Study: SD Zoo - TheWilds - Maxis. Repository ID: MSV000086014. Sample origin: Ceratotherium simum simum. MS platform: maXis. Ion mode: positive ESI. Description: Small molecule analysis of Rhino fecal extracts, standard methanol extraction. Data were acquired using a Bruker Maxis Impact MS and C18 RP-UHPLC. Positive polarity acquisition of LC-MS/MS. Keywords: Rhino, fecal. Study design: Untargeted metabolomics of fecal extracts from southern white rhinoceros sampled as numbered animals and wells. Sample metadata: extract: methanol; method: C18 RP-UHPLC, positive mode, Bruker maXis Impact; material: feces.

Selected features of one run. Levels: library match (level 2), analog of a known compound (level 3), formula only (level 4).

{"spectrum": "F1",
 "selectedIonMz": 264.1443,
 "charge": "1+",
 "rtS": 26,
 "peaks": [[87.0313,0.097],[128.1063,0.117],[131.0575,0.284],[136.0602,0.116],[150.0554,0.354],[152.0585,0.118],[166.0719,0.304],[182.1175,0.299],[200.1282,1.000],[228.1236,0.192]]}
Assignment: Fragments: 200.1282 C10H18NO3+, 166.0719 C5H12NO5+, 150.0554 C8H8NO2+. Ion C11H22NO6+, likely [M+H]+ of C11H21NO6; structure open. Likely class: Carboxylic acids and derivatives.
Chance of each structure for C11H21NO6 [M+H]+: CC(C)CC(NCC(=O)C(O)C(O)CO)C(=O)O, p=12%; CC(C)CC(NCC1(O)OCC(O)C1O)C(=O)O (in silico), p=11%; none of these, p=77%

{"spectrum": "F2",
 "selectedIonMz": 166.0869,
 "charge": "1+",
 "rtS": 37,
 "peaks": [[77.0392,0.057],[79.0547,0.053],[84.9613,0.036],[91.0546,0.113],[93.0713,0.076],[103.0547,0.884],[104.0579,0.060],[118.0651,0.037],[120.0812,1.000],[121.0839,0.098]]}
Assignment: The precursor loses CH2O2 (formic acid (or H2O + CO)) to 120.0812, C2H5NO2 (glycine) to 91.0546. Diagnostic: 120.0812 phenylalanine immonium, 91.0546 benzyl/tropylium. Phenylalanine, C9H11NO2, [M+H]+, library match (level 2). SMILES NC(Cc1ccccc1)C(=O)O. Class: Organic acids and derivatives / Carboxylic acids and derivatives.

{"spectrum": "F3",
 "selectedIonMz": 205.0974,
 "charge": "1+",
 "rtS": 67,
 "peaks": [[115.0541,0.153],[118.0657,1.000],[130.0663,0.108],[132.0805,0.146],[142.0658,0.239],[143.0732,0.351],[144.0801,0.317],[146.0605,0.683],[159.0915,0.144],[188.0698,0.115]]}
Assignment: Fragments: 146.0605 C9H8NO+, 144.0801 C10H10N+, 142.0658 C10H8N+, 118.0657 C8H8N+. Tryptophan, C11H12N2O2, [M+H]+, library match (level 2). SMILES NC(Cc1c[nH]c2ccccc12)C(=O)O Isomers are not excluded.

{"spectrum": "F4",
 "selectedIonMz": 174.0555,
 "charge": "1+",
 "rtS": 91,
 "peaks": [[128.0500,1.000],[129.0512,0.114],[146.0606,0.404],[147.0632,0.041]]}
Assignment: Composition C10H8NO2+; not identified further. Likely class: Indoles and derivatives.
Chance of each structure for C10H9NO3 [M+H-H2O]+: (2-oxo-2,3-dihydro-1H-indol-3-yl)acetic acid, O=C(O)CC1C(O)=Nc2ccccc21, p=30%; none of these, p=70%

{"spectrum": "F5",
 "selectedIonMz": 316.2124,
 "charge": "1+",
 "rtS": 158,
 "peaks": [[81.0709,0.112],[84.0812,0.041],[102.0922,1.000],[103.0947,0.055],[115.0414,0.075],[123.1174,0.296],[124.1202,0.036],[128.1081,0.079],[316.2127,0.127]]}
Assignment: Assigned ions: 128.1081 C7H14NO+, 123.1174 C9H15+, 102.0922 C5H12NO+, 81.0709 C6H9+. Ion C16H30NO5+, likely [M+H]+ of C16H29NO5; structure open. Likely class: Fatty Acyls.
Chance of each structure for C16H29NO5 [M+H]+: COC(=O)CCC(=O)OCCN1C(C)(C)CC(O)CC1(C)C, p=11%; CC1(C)CC(OC(=O)CCCC(=O)O)CC(C)(C)N1CCO (in silico), p=3%; COC(=O)CCC(=O)OC1CC(C)(C)N(CCO)C(C)(C)C1 (in silico), p=3%; none of these, p=83%

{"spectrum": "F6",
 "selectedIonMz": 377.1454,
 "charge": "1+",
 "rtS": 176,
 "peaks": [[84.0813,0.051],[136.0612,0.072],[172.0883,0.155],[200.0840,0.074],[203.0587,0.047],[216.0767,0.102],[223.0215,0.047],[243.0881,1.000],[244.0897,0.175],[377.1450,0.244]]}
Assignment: Fragments: 216.0767 C11H10N3O2+, 172.0883 C10H10N3+, 136.0612 C4H10NO4+, 84.0813 C5H10N+. Best structure, with high confidence: Riboflavin, Cc1cc2nc3c(=O)[nH]c(=O)nc-3n(CC(O)C(O)C(O)CO)c2cc1C (C17H20N4O6, [M+H]+). Likely class: Pteridines and derivatives.
Chance of each structure for C17H20N4O6 [M+H]+: Riboflavin, Cc1cc2nc3c(=O)[nH]c(=O)nc-3n(CC(O)C(O)C(O)CO)c2cc1C, p=90%; none of these, p=10%

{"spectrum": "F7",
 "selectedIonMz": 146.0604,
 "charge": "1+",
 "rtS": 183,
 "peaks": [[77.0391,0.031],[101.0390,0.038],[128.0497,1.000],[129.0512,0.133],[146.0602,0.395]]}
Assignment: Composition C9H8NO+; not identified further. Likely class: Isoquinolines and derivatives.

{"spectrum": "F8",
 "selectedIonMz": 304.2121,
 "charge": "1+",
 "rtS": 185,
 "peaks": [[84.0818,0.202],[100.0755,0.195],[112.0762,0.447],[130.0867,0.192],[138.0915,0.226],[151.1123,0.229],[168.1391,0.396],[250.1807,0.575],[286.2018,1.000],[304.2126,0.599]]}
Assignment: Fragment formulas: 286.2018 C15H28NO4+, 250.1807 C15H24NO2+. Ion C15H30NO5+, likely [M+H]+ of C15H29NO5; structure open.
Chance of each structure for C15H29NO5 [M+H]+: O=C(O)CCCCCCCC(O)CNCCCCC(=O)O (in silico), p=11%; none of these, p=89%

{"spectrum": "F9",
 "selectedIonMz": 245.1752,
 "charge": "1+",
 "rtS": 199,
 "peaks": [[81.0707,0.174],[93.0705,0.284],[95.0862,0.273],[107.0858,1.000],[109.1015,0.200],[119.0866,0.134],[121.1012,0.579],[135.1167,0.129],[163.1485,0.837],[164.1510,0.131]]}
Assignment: Ion C13H25O4+, likely [M+H]+ of C13H24O4; structure open. Likely class: Prenol lipids.

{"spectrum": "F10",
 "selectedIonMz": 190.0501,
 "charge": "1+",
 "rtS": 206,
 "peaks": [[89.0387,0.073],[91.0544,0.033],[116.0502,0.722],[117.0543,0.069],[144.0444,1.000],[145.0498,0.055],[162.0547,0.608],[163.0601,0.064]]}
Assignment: Assigned ions: 162.0547 C9H8NO2+, 144.0444 C9H6NO+, 116.0502 C8H6N+. [M+H]+, C10H7NO3, C(=O)(O)c1cc(=O)c2ccccc2[nH]1, Kynurenic acid [level 2]

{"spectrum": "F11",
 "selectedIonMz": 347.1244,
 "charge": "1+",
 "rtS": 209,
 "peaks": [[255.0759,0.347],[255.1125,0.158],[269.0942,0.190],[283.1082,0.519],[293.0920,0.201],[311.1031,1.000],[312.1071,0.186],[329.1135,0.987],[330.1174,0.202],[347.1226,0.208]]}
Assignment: Main product ions: 329.1135 C17H17N2O5+, 311.1031 C17H15N2O4+, 283.1082 C16H15N2O3+, 255.0759 C14H11N2O3+. Ion C17H19N2O6+, likely [M+H]+ of C17H18N2O6; structure open.

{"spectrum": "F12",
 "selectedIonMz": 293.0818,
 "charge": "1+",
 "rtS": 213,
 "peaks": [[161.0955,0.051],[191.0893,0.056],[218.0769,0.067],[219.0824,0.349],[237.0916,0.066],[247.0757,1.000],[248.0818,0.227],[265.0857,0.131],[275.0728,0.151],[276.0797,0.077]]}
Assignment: Peaks explained: 247.0757 C17H11O2+, 219.0824 C16H11O+. Composition C18H13O4+; not identified further.
Chance of each structure for C18H12O4 [M+H]+: 2,3-bis(4-hydroxyphenyl)cyclohexa-2,5-diene-1,4-dione, O=C1C=CC(=O)C(c2ccc(O)cc2)=C1c1ccc(O)cc1, p=6%; 4,5,9-trihydroxy-2-methylbenzo[b]fluoren-10-one, Cc1cc(O)c2c(c1)C=C1C(=O)c3c(O)cccc3C(O)=C12, p=4%; none of these, p=90%

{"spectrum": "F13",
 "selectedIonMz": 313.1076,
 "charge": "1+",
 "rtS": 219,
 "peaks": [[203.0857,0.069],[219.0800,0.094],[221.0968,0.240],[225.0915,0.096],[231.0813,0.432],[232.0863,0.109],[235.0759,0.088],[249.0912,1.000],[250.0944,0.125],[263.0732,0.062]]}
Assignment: Assigned ions: 249.0912 C17H13O2+, 235.0759 C16H11O2+, 231.0813 C17H11O+, 225.0915 C15H13O2+, 221.0968 C16H13O+, 219.0800 C16H11O+. Ion C18H17O5+, likely [M+H]+ of C18H16O5; structure open.

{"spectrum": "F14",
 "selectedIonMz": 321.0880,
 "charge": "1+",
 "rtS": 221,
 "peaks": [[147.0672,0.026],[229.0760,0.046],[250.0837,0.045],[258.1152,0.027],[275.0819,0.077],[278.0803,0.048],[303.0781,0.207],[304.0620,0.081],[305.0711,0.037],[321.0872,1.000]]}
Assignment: Fragment formulas: 304.0620 C18H10NO4+, 303.0781 C18H11N2O3+, 278.0803 C17H12NO3+, 275.0819 C17H11N2O2+. Ion C18H13N2O4+, likely [M+H]+ of C18H12N2O4; structure open.
Chance of each structure for C18H12N2O4 [M+H]+: N#Cc1cn(-c2ccc(C(=O)O)c(O)c2)cc1-c1ccccc1O, p=4%; N#Cc1cn(-c2ccc(C(=O)O)c(O)c2)cc1-c1cccc(O)c1, p=3%; N#Cc1cn(-c2ccc(C(=O)O)c(O)c2)cc1-c1ccc(O)cc1, p=3%; none of these, p=90%

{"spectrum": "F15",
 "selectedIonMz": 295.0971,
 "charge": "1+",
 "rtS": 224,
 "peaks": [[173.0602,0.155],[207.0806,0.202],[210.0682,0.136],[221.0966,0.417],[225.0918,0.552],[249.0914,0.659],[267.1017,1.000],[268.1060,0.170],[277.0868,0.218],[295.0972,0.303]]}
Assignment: Fragment formulas: 277.0868 C18H13O3+, 267.1017 C17H15O3+, 249.0914 C17H13O2+, 225.0918 C15H13O2+, 221.0966 C16H13O+, 207.0806 C15H11O+. Composition C18H15O4+; not identified further.

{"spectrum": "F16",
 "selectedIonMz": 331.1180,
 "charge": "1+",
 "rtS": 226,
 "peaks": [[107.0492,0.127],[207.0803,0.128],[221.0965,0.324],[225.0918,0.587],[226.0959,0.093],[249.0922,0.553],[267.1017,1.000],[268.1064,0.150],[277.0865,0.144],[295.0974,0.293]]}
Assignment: Assigned ions: 267.1017 C17H15O3+, 249.0922 C17H13O2+, 225.0918 C15H13O2+, 221.0965 C16H13O+. Ion C18H19O6+, likely [M+H]+ of C18H18O6; structure open.

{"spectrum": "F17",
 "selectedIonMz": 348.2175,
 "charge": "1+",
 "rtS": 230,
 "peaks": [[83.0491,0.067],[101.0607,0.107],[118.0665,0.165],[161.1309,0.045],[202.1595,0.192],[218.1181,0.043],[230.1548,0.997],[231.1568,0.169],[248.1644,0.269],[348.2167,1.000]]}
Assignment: Assigned ions: 248.1644 C15H22NO2+, 230.1548 C15H20NO+, 202.1595 C14H20N+. Composition C20H30NO4+; not identified further.

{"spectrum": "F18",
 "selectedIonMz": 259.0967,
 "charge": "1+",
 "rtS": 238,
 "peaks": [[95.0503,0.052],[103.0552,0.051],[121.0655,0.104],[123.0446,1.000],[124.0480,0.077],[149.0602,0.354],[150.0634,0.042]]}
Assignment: Peaks explained: 149.0602 C9H9O2+, 121.0655 C8H9O+, 95.0503 C6H7O+. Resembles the [M+H]+ spectrum of Equol (Oc1ccc(C2COc3cc(O)ccc3C2)cc1, m/z 243.1016); the precursor differs by +O. Formula C15H14O4, [M+H]+. Suggests an extra oxygen (hydroxylated or oxidized form). The formula is firmer than the structure.

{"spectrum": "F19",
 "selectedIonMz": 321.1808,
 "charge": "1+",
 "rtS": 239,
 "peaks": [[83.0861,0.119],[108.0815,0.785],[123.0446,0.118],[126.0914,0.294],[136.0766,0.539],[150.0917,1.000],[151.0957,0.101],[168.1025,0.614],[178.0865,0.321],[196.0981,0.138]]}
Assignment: Fragments: 150.0917 C9H12NO+, 108.0815 C7H10N+. Ion C17H25N2O4+, likely [M+H]+ of C17H24N2O4; structure open.

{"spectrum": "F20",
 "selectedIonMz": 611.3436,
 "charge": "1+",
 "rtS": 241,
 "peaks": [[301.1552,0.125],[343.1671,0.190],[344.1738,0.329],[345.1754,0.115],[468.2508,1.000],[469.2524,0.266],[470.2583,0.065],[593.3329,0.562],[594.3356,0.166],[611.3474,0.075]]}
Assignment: Fragments: 593.3329 C33H45N4O6+, 468.2508 C26H34N3O5+. Ion C33H47N4O7+, likely [M+H]+ of C33H46N4O7; structure open.
Chance of each structure for C33H46N4O7 [M+H]+: CCC1C(C=C2NC(Cc3[nH]c(CC4NC(=O)C(C(C)O)=C4C)c(C)c3CCC(=O)O)=C(CCC(=O)O)C2C)NC(=O)C1C, p=6%; CC=C1C(O)NC(Cc2[nH]c(C=c3[nH]c(=C(O)C4NC(=O)C(C)C4CC)c(C)c3CCC(=O)O)c(CCC(=O)O)c2C)C1C, p=6%; none of these, p=88%

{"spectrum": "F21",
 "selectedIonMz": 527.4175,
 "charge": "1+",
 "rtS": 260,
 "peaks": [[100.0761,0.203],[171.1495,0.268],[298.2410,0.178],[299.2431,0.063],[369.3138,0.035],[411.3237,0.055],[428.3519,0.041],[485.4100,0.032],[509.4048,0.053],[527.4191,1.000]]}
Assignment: Main product ions: 171.1495 C9H19N2O+, 100.0761 C5H10NO+. Ion C28H55N4O5+, likely [M+H]+ of C28H54N4O5; structure open.

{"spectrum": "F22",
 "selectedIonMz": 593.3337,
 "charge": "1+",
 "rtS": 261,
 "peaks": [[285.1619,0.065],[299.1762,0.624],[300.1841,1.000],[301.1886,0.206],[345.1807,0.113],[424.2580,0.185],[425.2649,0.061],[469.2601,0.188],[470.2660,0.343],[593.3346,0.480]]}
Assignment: Fragments: 470.2660 C26H36N3O5+, 469.2601 C28H37O6+, 345.1807 C19H25N2O4+, 299.1762 C18H23N2O2+. Ion C33H45N4O6+, likely [M+H]+ of C33H44N4O6; structure open.
Chance of each structure for C33H44N4O6 [M+H]+: Urobilinogen, CCC1=C(C)C(Cc2[nH]c(Cc3[nH]c(CC4NC(=O)C(C)=C4CC)c(C)c3CCC(=O)O)c(CCC(=O)O)c2C)NC1=O, p=49%; CCC=C(C)C(Cc1[nH]c(C=C2N=C(CC3NC(=O)C(C)=C3CC)C(C)=C2CCC(=O)O)c(CCC(=O)O)c1C)NC=O, p=4%; none of these, p=47%

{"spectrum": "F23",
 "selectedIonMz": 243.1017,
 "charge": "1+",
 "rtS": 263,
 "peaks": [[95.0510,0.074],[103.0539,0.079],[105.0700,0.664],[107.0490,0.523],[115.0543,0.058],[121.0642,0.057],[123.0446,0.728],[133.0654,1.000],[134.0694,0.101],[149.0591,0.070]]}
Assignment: Main product ions: 133.0654 C9H9O+, 105.0700 C8H9+. [M+H]+ of Equol (C15H14O3); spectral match. Oc1ccc(C2COc3cc(O)ccc3C2)cc1 Stereochemistry is not determined. Compound class: Isoflavonoids.

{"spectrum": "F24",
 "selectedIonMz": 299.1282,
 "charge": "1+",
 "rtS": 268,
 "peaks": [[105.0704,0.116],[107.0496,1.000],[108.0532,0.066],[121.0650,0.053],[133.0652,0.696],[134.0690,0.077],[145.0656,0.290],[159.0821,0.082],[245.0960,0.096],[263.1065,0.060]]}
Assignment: Losses: H4O2 (two waters) to 263.1065. [M+H]+, C18H18O4, O=C1OCC(Cc2cccc(O)c2)C1Cc1cccc(O)c1, Enterolactone [level 2] No standard was run, so an isomer is possible.

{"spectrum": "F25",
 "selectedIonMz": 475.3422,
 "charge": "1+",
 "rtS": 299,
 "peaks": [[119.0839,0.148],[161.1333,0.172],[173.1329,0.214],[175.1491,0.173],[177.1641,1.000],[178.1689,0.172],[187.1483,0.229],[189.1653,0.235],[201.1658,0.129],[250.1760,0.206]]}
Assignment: Fragment formulas: 189.1653 C14H21+, 187.1483 C14H19+, 177.1641 C13H21+, 173.1329 C13H17+. Ion C29H47O5+, likely [M+H]+ of C29H46O5; structure open.

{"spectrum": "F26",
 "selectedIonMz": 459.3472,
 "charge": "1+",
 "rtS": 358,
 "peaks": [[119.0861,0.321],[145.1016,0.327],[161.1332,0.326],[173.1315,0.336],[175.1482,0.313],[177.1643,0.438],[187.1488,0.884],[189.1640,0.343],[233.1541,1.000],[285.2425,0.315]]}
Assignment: Main product ions: 233.1541 C15H21O2+, 189.1640 C14H21+, 187.1488 C14H19+, 177.1643 C13H21+. Ion C29H47O4+, likely [M+H]+ of C29H46O4; structure open. Likely class: Prenol lipids.

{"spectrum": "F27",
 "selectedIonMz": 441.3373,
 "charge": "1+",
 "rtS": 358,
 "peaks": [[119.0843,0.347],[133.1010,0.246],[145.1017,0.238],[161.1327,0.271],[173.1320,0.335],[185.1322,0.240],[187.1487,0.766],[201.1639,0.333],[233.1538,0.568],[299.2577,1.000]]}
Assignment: Composition C29H45O3+; not identified further.
Chance of each structure for C29H44O3 [M+H]+: Akebonic Acid, C=C1CCC2(C(=O)O)CCC3(C)C(=CCC4C5(C)CCC(O)C(C)(C)C5CCC43C)C2C1, p=12%; none of these, p=88%

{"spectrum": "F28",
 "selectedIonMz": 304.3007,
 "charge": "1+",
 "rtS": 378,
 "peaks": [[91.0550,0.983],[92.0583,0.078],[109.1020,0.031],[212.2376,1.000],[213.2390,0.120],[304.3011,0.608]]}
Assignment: Main product ions: 212.2376 C14H30N+, 91.0550 C7H7+. Benzododecinium, CCCCCCCCCCCC[N+](C)(C)Cc1ccccc1 or a close isomer (C21H38N, [M]+). Likely class: Benzene and substituted derivatives.
Chance of each structure for C21H38N [M]+: Benzododecinium, CCCCCCCCCCCC[N+](C)(C)Cc1ccccc1, p=95%; none of these, p=5%

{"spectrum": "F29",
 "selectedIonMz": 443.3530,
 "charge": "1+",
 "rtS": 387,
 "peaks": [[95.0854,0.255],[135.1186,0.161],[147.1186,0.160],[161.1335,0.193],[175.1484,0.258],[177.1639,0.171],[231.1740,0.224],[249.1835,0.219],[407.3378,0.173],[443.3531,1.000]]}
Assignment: Composition C29H47O3+; not identified further.

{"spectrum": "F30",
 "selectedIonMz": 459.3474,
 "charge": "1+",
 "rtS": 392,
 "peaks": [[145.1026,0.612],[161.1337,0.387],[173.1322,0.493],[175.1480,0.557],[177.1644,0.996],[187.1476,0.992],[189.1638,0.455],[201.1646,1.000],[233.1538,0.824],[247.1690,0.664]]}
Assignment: Fragment formulas: 201.1646 C15H21+, 187.1476 C14H19+, 177.1644 C13H21+. Ion C29H47O4+, likely [M+H]+ of C29H46O4; structure open. Likely class: Prenol lipids.

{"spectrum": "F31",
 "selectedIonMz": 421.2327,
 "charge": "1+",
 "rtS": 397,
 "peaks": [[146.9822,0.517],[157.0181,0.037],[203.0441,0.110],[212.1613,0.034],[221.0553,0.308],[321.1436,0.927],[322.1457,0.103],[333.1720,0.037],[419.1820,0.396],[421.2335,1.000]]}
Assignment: Fragment formulas: 321.1436 C12H27NaO6P+, 221.0553 C6H15NaO5P+, 203.0441 C6H13NaO4P+, 146.9822 C2H5NaO4P+. Ion C18H39NaO7P+, likely [M+Na]+ of C18H39O7P; structure open.
Chance of each structure for C18H39O7P [M+Na]+: Tri(butoxyethyl)phosphate, CCCCOCCOP(=O)(OCCOCCCC)OCCOCCCC, p=17%; none of these, p=83%

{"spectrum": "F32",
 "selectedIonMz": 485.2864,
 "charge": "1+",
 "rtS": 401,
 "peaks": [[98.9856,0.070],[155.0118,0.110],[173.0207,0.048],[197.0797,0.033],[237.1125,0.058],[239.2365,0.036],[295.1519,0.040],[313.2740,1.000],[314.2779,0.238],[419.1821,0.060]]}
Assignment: Fragment formulas: 313.2740 C19H37O3+, 173.0207 C3H10O6P+, 155.0118 C3H8O5P+. C22H45O9P, [M+H]+: LPG 16:0 or an isomer (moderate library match). The spectrum gives chain length, not branching or attachment site.

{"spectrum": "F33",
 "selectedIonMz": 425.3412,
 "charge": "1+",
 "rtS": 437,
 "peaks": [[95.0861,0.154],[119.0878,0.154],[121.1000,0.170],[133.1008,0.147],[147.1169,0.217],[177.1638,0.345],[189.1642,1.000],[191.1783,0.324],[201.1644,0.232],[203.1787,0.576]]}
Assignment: Assigned ions: 203.1787 C15H23+, 189.1642 C14H21+, 177.1638 C13H21+. Composition C29H45O2+; not identified further. Likely class: Prenol lipids.

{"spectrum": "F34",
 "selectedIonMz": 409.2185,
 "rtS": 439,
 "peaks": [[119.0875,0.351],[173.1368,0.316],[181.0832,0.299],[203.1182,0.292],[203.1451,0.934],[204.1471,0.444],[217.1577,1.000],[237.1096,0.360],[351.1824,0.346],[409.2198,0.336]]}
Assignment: Unknown.

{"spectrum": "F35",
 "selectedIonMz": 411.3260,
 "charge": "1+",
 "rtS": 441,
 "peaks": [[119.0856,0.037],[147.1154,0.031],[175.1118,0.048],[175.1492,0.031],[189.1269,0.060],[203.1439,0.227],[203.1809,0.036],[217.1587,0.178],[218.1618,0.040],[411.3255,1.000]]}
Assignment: Fragments: 217.1587 C15H21O+, 203.1439 C14H19O+, 189.1269 C13H17O+, 175.1118 C12H15O+. Composition C28H43O2+; not identified further.

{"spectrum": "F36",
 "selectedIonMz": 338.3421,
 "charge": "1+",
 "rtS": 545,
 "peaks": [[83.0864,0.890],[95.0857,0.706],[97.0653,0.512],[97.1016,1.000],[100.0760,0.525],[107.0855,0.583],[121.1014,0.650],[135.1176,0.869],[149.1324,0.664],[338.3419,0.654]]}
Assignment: Peaks explained: 135.1176 C10H15+, 97.1016 C7H13+, 95.0857 C7H11+, 83.0864 C6H11+. Composition C22H44NO+; not identified further. Likely class: Fatty Acyls.

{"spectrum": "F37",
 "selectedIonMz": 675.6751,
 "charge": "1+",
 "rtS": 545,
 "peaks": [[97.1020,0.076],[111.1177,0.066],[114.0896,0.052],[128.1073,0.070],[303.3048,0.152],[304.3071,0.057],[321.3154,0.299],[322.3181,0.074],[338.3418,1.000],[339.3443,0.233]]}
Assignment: Fragments: 338.3418 C22H44NO+, 321.3154 C22H41O+, 303.3048 C22H39+. Composition C44H87N2O2+; not identified further. Likely class: Fatty Acyls.

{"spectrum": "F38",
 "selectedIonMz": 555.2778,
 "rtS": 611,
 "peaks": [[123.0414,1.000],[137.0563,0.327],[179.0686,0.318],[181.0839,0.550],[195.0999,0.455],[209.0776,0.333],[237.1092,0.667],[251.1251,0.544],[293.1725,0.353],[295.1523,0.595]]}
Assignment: No confident match or formula.

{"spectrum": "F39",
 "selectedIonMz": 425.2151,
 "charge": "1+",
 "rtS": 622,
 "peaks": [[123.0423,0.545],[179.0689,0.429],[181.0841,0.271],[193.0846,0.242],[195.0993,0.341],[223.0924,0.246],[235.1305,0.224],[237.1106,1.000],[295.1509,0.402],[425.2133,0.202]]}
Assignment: Fragments: 237.1106 C11H18NaO4+, 179.0689 C8H12NaO3+. Ion C20H34NaO8+, likely [M+Na]+ of C20H34O8; structure open.

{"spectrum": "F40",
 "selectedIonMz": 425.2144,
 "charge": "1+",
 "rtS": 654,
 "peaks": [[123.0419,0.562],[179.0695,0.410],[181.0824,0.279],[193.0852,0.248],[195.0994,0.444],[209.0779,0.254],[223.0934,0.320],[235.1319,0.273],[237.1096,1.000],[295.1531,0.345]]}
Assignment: Fragments: 237.1096 C11H18NaO4+, 223.0934 C10H16NaO4+, 195.0994 C9H16NaO3+. Ion C20H34NaO8+, likely [M+Na]+ of C20H34O8; structure open.
